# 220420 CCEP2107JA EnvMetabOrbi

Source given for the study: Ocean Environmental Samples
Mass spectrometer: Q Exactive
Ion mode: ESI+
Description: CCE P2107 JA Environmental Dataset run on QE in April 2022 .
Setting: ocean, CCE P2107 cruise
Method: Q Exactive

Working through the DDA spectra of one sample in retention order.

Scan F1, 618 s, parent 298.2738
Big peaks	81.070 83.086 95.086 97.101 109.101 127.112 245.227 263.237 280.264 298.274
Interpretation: Ion formula C18H36NO2+; adduct and structure open. Class: Fatty Acyls. (p = 1.00).
Peaks: 298.274 C18H36NO2+ (precursor); 280.264 C18H34NO+ (H2O lost); 263.237 C18H31O+ (H2O + NH3 lost); 245.227 C18H29+ (2 H2O + NH3 lost); 127.112 C8H15O+ (C10H21NO lost); 109.101 C8H13+ (C10H23NO2 lost); 97.101 C7H13+; 95.086 C7H11+; 83.086 C6H11+; 81.070 C6H9+

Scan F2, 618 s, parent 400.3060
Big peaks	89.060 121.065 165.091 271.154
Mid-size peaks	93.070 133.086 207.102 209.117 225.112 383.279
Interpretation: Ion formula C22H42NO5+; adduct and structure open. Class: Benzene and substituted derivatives. (p = 1.00).
Peaks: 383.279 C22H39O5+ (NH3 lost); 271.154 C14H23O5+ (C8H19N lost); 209.117 C12H17O3+ (C10H25NO2 lost); 207.102 C12H15O3+ (C10H27NO2 lost); 165.091 C10H13O2+; 121.065 C8H9O+; 93.070 C7H9+

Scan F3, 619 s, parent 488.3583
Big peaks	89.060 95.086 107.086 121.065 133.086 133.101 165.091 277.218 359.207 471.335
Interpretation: Ion C26H50NO7+, likely [M+NH4]+ of C26H46O7; structure open. Class: Benzene and substituted derivatives. (p = 0.97).
Peaks: 359.207 C18H31O7+ (C8H19N lost); 165.091 C10H13O2+; 133.101 C10H13+; 121.065 C8H9O+; 107.086 C8H11+; 95.086 C7H11+
Chance of each structure for C26H46O7 [M+NH4]+: CC(C)(C)CC(C)(C)c1ccc(OCCOCCOCCOCCOCCOCCO)cc1 51%; other 49%

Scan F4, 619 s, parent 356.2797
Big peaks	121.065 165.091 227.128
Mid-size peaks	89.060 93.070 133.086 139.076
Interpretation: Ion formula C20H38NO4+; adduct and structure open. (p = 1.00).
Peaks: 227.128 C12H19O4+ (C8H19N lost); 165.091 C10H13O2+ (C10H25NO2 lost); 139.076 C8H11O2+; 121.065 C8H9O+; 93.070 C7H9+

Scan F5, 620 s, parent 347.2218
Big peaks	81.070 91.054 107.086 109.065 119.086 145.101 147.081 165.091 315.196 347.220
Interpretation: Ion C21H31O4+, likely [M+H]+ of C21H30O4; structure open. (p = 0.84).
Peaks: 347.220 C21H31O4+ (precursor); 315.196 C20H27O3+ (CH4O lost); 165.091 C10H13O2+ (C11H18O2 lost); 147.081 C10H11O+; 145.101 C11H13+; 119.086 C9H11+; 109.065 C7H9O+; 107.086 C8H11+; 91.054 C7H7+; 81.070 C6H9+

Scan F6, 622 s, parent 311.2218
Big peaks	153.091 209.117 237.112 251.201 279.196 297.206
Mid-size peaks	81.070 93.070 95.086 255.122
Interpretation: Ion formula C18H31O4+; adduct and structure open. (p = 0.97).
Peaks: 297.206 C17H29O4+ (CH2 lost); 279.196 C17H27O3+ (CH4O lost); 251.201 C16H27O2+ (C2H4O2 lost); 209.117 C12H17O3+ (C6H14O lost); 153.091 C9H13O2+ (C9H18O2 lost); 95.086 C7H11+; 93.070 C7H9+; 81.070 C6H9+

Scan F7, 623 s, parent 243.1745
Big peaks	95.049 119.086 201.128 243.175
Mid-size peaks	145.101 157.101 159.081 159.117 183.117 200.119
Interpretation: Ion formula C17H23O+; adduct and structure open. (p = 0.99).
Peaks: 243.175 C17H23O+ (precursor); 201.128 C14H17O+ (C3H6 lost); 200.119 C14H16O+•; 183.117 C14H15+ (C3H8O lost); 159.117 C12H15+ (C5H8O lost); 159.081 C11H11O+ (C6H12 lost); 157.101 C12H13+ (C5H10O lost); 145.101 C11H13+ (C6H10O lost); 119.086 C9H11+ (C8H12O lost); 95.049 C6H7O+ (C11H16 lost)

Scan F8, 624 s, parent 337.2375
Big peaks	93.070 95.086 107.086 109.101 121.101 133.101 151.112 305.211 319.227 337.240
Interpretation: Ion formula C20H33O4+; adduct and structure open. (p = 1.00).
Peaks: 337.240 C20H33O4+ (precursor); 319.227 C20H31O3+ (H2O lost); 305.211 C19H29O3+ (CH4O lost); 151.112 C10H15O+ (C10H18O3 lost); 133.101 C10H13+; 121.101 C9H13+; 109.101 C8H13+; 107.086 C8H11+; 95.086 C7H11+; 93.070 C7H9+

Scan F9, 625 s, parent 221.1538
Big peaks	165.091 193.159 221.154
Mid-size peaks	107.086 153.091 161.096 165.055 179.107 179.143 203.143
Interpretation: Ion formula C14H21O2+; adduct and structure open. (p = 1.00).
Peaks: 221.154 C14H21O2+ (precursor); 203.143 C14H19O+ (H2O lost); 193.159 C13H21O+ (CO lost); 179.143 C12H19O+ (C2H2O lost); 179.107 C11H15O2+ (C3H6 lost); 165.091 C10H13O2+ (C4H8 lost); 161.096 C11H13O+ (C3H8O lost); 153.091 C9H13O2+ (C5H8 lost); 107.086 C8H11+ (C6H10O2 lost)

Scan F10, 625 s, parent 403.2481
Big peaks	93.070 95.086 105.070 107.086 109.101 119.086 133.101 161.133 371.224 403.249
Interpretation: Ion formula C24H35O5+; adduct and structure open. (p = 1.00).
Peaks: 403.249 C24H35O5+ (precursor); 161.133 C12H17+; 133.101 C10H13+; 119.086 C9H11+; 109.101 C8H13+; 107.086 C8H11+; 105.070 C8H9+; 95.086 C7H11+; 93.070 C7H9+

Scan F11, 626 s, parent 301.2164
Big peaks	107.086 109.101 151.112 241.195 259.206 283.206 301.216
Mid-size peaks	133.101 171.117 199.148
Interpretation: Ion formula C20H29O2+; adduct and structure open. (p = 1.00).
Peaks: 301.216 C20H29O2+ (precursor); 283.206 C20H27O+ (H2O lost); 259.206 C18H27O+ (C2H2O lost); 241.195 C18H25+ (C2H4O2 lost); 199.148 C15H19+ (C5H10O2 lost); 171.117 C13H15+ (C7H14O2 lost); 151.112 C10H15O+ (C10H14O lost); 133.101 C10H13+ (C10H16O2 lost); 109.101 C8H13+ (C12H16O2 lost); 107.086 C8H11+ (C12H18O2 lost)

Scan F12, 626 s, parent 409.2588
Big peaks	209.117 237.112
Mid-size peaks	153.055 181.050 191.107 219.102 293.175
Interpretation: Ion formula probably C23H37O6+. (p = 0.85).
Peaks: 293.175 C17H25O4+ (C6H12O2 lost); 237.112 C13H17O4+ (C10H20O2 lost); 219.102 C13H15O3+ (C10H22O3 lost); 209.117 C12H17O3+; 191.107 C12H15O2+; 181.050 C9H9O4+; 153.055 C8H9O3+

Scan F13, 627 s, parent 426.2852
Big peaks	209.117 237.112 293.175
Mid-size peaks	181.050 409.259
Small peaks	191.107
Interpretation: Ion C23H40NO6+, likely [M+NH4]+ of C23H36O6; structure open. (p = 0.93).
Peaks: 409.259 C23H37O6+ (NH3 lost); 293.175 C17H25O4+ (C6H15NO2 lost); 237.112 C13H17O4+ (C10H23NO2 lost); 209.117 C12H17O3+; 191.107 C12H15O2+; 181.050 C9H9O4+

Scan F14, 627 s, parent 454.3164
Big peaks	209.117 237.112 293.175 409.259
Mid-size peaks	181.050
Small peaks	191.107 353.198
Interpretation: Ion C25H44NO6+, likely [M+NH4]+ of C25H40O6; structure open. (p = 0.94).
Peaks: 409.259 C23H37O6+ (C2H7N lost); 293.175 C17H25O4+ (C8H19NO2 lost); 237.112 C13H17O4+; 209.117 C12H17O3+; 191.107 C12H15O2+; 181.050 C9H9O4+

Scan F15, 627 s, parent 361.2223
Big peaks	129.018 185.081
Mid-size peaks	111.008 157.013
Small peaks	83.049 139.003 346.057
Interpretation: [M+H]+ of C18H32O7: Tributyl citrate, CCCCOC(=O)CC(O)(CC(=O)OCCCC)C(=O)OCCCC, or an isomer much like it. Class: Carboxylic acids and derivatives. (p = 0.97).
Peaks: 185.081 C9H13O4+ (C9H20O3 lost); 157.013 C6H5O5+; 129.018 C5H5O4+; 111.008 C5H3O3+; 83.049 C5H7O+
Chance of each structure for C18H32O7 [M+H]+: Tributyl citrate, CCCCOC(=O)CC(O)(CC(=O)OCCCC)C(=O)OCCCC 29%; tris(2-methylpropyl) 2-hydroxypropane-1,2,3-tricarboxylate, CC(C)COC(=O)CC(O)(CC(=O)OCC(C)C)C(=O)OCC(C)C 4%; other 67%

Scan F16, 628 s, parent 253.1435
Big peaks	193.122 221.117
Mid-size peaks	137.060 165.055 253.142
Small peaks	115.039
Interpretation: Ion formula C14H21O4+; adduct and structure open. (p = 1.00).
Peaks: 253.142 C14H21O4+ (precursor); 221.117 C13H17O3+ (CH4O lost); 193.122 C12H17O2+ (C2H4O2 lost); 165.055 C9H9O3+ (C5H12O lost); 137.060 C8H9O2+ (C6H12O2 lost); 115.039 C5H7O3+ (C9H14O lost)

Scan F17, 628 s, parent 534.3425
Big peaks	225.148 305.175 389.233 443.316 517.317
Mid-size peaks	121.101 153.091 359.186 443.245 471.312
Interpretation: Ion C30H48NO7+, likely [M+NH4]+ of C30H44O7; structure open. (p = 0.93).
Peaks: 517.317 C30H45O7+ (NH3 lost); 443.316 C28H43O4+ (C2H5NO3 lost); 389.233 C23H33O5+ (C7H15NO2 lost); 359.186 C21H27O5+ (C9H21NO2 lost); 305.175 C18H25O4+; 225.148 C13H21O3+; 153.091 C9H13O2+; 121.101 C9H13+

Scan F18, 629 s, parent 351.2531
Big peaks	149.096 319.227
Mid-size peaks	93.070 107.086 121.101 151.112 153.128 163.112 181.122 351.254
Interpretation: Ion C21H35O4+, likely [M+H]+ of C21H34O4; structure open. (p = 0.75).
Peaks: 351.254 C21H35O4+ (precursor); 319.227 C20H31O3+ (CH4O lost); 181.122 C11H17O2+ (C10H18O2 lost); 163.112 C11H15O+ (C10H20O3 lost); 153.128 C10H17O+ (C11H18O3 lost); 151.112 C10H15O+; 149.096 C10H13O+; 121.101 C9H13+; 107.086 C8H11+; 93.070 C7H9+

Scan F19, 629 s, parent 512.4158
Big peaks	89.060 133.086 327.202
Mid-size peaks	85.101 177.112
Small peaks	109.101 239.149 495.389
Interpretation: Ion C26H58NO8+, likely [M+NH4]+ of C26H54O8; structure open. Class: Organooxygen compounds. (p = 0.94).
Peaks: 495.389 C26H55O8+ (NH3 lost); 327.202 C14H31O8+ (C12H27N lost); 239.149 C10H23O6+; 177.112 C8H17O4+; 133.086 C6H13O3+; 109.101 C8H13+; 89.060 C4H9O2+; 85.101 C6H13+
Chance of each structure for C26H54O8 [M+NH4]+: Dodecylheptaglycol, CCCCCCCCCCCCOCCOCCOCCOCCOCCOCCOCCO 30%; CCCCCCCCCCC(C)OCCOCCOCCOCCOCCOCCOCCO (in silico) 5%; other 65%

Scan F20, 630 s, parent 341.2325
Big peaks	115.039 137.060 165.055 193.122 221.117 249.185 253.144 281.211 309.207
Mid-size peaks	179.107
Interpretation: Ion C19H33O5+, likely [M+H]+ of C19H32O5; structure open. (p = 0.90).
Peaks: 309.207 C18H29O4+ (CH4O lost); 281.211 C17H29O3+ (C2H4O2 lost); 253.144 C14H21O4+ (C5H12O lost); 249.185 C16H25O2+ (C3H8O3 lost); 193.122 C12H17O2+ (C7H16O3 lost); 179.107 C11H15O2+ (C8H18O3 lost); 165.055 C9H9O3+ (C10H24O2 lost); 137.060 C8H9O2+; 115.039 C5H7O3+

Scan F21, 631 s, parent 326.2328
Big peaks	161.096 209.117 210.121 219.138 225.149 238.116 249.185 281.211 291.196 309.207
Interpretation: Ion C18H32NO4+, likely [M+NH4]+ of C18H28O4; structure open. (p = 0.97).
Peaks: 309.207 C18H29O4+ (NH3 lost); 291.196 C18H27O3+ (H2O + NH3 lost); 281.211 C17H29O3+ (CH3NO lost); 249.185 C16H25O2+ (C2H7NO2 lost); 225.149 C13H21O3+ (C5H11NO lost); 209.117 C12H17O3+ (C6H15NO lost); 161.096 C11H13O+ (C7H19NO3 lost)

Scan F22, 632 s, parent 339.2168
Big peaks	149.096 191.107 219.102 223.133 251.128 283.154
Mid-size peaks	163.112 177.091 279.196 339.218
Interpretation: Ion formula C19H31O5+; adduct and structure open. (p = 0.99).
Peaks: 339.218 C19H31O5+ (precursor); 283.154 C15H23O5+ (C4H8 lost); 279.196 C17H27O3+ (C2H4O2 lost); 251.128 C14H19O4+ (C5H12O lost); 223.133 C13H19O3+ (C6H12O2 lost); 191.107 C12H15O2+ (C7H16O3 lost); 177.091 C11H13O2+ (C8H18O3 lost); 163.112 C11H15O+ (C8H16O4 lost); 149.096 C10H13O+ (C9H18O4 lost)

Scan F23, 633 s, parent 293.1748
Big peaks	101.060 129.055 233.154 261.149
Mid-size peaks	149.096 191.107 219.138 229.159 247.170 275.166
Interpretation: Ion formula C17H25O4+; adduct and structure open. (p = 1.00).
Peaks: 261.149 C16H21O3+ (CH4O lost); 247.170 C16H23O2+ (CH2O2 lost); 233.154 C15H21O2+ (C2H4O2 lost); 229.159 C16H21O+ (CH2O2 + H2O lost); 219.138 C14H19O2+ (C3H6O2 lost); 191.107 C12H15O2+ (C5H10O2 lost); 149.096 C10H13O+ (C7H12O3 lost); 129.055 C6H9O3+ (C11H16O lost); 101.060 C5H9O2+ (C12H16O2 lost)

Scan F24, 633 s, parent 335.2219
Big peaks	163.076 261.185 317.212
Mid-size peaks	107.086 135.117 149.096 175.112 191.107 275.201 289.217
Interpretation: Ion C20H31O4+, likely [M+H]+ of C20H30O4; structure open. (p = 0.97).
Peaks: 317.212 C20H29O3+ (H2O lost); 289.217 C19H29O2+ (CH2O2 lost); 275.201 C18H27O2+ (C2H4O2 lost); 261.185 C17H25O2+ (C3H6O2 lost); 191.107 C12H15O2+ (C8H16O2 lost); 175.112 C12H15O+ (C8H16O3 lost); 163.076 C10H11O2+ (C10H20O2 lost); 149.096 C10H13O+ (C10H18O3 lost); 135.117 C10H15+; 107.086 C8H11+

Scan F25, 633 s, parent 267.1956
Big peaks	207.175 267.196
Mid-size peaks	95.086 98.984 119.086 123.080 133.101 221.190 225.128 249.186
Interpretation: Ion formula C16H27O3+; adduct and structure open. (p = 1.00).
Peaks: 267.196 C16H27O3+ (precursor); 249.186 C16H25O2+ (H2O lost); 221.190 C15H25O+ (CH2O2 lost); 207.175 C14H23O+ (C2H4O2 lost); 133.101 C10H13+ (C6H14O3 lost); 123.080 C8H11O+ (C8H16O2 lost); 119.086 C9H11+ (C7H16O3 lost); 95.086 C7H11+ (C9H16O3 lost)

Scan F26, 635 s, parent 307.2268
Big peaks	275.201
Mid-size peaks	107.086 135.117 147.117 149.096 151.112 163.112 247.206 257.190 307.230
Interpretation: Ion C19H31O3+, likely [M+H]+ of C19H30O3; structure open. (p = 0.92).
Peaks: 307.230 C19H31O3+ (precursor); 275.201 C18H27O2+ (CH4O lost); 257.190 C18H25O+ (CH6O2 lost); 247.206 C17H27O+ (C2H4O2 lost); 163.112 C11H15O+ (C8H16O2 lost); 151.112 C10H15O+ (C9H16O2 lost); 149.096 C10H13O+ (C9H18O2 lost); 147.117 C11H15+ (C8H16O3 lost); 135.117 C10H15+ (C9H16O3 lost); 107.086 C8H11+

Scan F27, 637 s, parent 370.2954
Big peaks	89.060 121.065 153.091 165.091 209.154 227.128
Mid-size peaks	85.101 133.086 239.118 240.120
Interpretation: Ion C21H40NO4+, likely [M+NH4]+ of C21H36O4; structure open. Class: Phenol ethers. (p = 0.94).
Peaks: 227.128 C12H19O4+ (C9H21N lost); 209.154 C13H21O2+ (C8H19NO2 lost); 165.091 C10H13O2+; 153.091 C9H13O2+; 121.065 C8H9O+; 85.101 C6H13+
Chance of each structure for C21H36O4 [M+NH4]+: CCCCCCC(C)(C)c1ccc(OCCOCCOCCO)cc1 29%; other 71%

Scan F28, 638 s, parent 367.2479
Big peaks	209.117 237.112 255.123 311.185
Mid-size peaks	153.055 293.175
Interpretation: Ion formula probably C21H35O5+. (p = 0.87).
Peaks: 311.185 C17H27O5+ (C4H8 lost); 293.175 C17H25O4+ (C4H10O lost); 255.123 C13H19O5+ (C8H16 lost); 237.112 C13H17O4+ (C8H18O lost); 209.117 C12H17O3+ (C9H18O2 lost); 153.055 C8H9O3+

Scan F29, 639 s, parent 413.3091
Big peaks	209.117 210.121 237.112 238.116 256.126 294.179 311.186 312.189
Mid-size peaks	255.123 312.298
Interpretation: Unassigned.

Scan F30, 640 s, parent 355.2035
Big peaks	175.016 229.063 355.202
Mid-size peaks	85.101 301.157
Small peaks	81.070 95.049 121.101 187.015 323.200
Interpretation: Ion C19H32O4P+, likely [M+H]+ of C19H31O4P; structure open. Class: Organic phosphoric acids and derivatives. (p = 0.91).
Peaks: 355.202 C19H32O4P+ (precursor); 301.157 C15H26O4P+ (C4H6 lost); 229.063 C10H14O4P+ (C9H18 lost); 187.015 C7H8O4P+ (C12H24 lost); 175.016 C6H8O4P+ (C13H24 lost); 121.101 C9H13+; 95.049 C6H7O+; 85.101 C6H13+; 81.070 C6H9+
